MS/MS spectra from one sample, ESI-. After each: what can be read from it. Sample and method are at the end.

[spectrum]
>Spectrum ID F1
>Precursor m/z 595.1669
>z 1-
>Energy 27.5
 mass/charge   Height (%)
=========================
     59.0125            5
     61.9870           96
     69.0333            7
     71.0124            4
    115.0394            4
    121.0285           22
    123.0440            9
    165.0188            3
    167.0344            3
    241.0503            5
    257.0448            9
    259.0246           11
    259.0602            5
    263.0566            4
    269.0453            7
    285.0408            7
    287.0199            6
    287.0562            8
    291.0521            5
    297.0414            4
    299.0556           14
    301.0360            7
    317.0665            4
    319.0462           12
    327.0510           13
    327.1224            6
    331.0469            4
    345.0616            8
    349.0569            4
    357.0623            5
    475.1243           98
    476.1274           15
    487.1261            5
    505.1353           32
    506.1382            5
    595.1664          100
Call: Assigned ions: 505.1353 C24H25O12-, 475.1243 C23H23O11-. Composition C27H31O15-; not identified further.

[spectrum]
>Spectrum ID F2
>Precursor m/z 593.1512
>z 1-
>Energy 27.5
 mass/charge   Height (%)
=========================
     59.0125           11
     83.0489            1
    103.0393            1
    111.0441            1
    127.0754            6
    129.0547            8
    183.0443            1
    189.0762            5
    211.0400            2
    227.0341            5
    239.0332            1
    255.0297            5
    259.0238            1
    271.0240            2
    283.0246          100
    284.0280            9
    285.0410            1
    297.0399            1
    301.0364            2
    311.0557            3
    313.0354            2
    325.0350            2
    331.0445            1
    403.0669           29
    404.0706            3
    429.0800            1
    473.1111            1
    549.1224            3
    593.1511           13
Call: Peaks explained: 403.0669 C19H15O10-, 189.0762 C8H13O5-. C27H29O15-; most likely C27H30O15 as [M-H]-. No structure assigned.

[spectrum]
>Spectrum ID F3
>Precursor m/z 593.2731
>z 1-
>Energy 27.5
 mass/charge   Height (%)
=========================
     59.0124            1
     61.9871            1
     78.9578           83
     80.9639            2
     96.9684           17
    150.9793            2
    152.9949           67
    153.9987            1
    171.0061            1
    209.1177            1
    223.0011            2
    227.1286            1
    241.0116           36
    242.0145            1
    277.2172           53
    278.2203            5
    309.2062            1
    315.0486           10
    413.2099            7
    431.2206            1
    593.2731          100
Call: Main product ions: 315.0486 C9H16O10P-, 277.2172 C18H29O2-, 241.0116 C6H10O8P-. lysophosphatidylinositol; LPI 18:3; C27H47O12P; [M-H]-.

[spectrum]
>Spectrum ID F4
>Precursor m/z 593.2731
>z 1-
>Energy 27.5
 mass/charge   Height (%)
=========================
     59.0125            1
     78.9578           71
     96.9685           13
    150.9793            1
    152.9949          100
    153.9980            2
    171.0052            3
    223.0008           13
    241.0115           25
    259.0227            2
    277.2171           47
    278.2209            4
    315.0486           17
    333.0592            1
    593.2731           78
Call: Fragments: 315.0486 C9H16O10P-, 277.2171 C18H29O2-, 241.0115 C6H10O8P-. Level 3: LPI 18:3 | C27H47O12P | [M-H]-.

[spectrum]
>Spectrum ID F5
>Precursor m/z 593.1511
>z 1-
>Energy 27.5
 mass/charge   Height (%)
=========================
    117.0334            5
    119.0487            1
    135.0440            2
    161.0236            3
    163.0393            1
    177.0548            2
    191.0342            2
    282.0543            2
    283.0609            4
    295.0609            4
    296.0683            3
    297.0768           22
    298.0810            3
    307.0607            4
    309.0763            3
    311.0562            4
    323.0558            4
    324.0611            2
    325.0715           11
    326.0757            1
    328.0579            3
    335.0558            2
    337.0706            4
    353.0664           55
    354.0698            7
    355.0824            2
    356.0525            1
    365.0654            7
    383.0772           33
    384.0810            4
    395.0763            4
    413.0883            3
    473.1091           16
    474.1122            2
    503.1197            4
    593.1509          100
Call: Vicenin 2, C27H30O15, [M-H]-, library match (level 2). SMILES O=c1cc(-c2ccc(O)cc2)oc2c(C3OC(CO)C(O)C(O)C3O)c(O)c(C3OC(CO)C(O)C(O)C3O)c(O)c12. Class: Phenylpropanoids and polyketides > Flavonoids.

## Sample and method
Organism listed for the study: Bombax ceiba
Mass spectrometer: Q Exactive
Dataset: Reference metabolome of Bombax ceiba, several tissues, redundant spectra removed
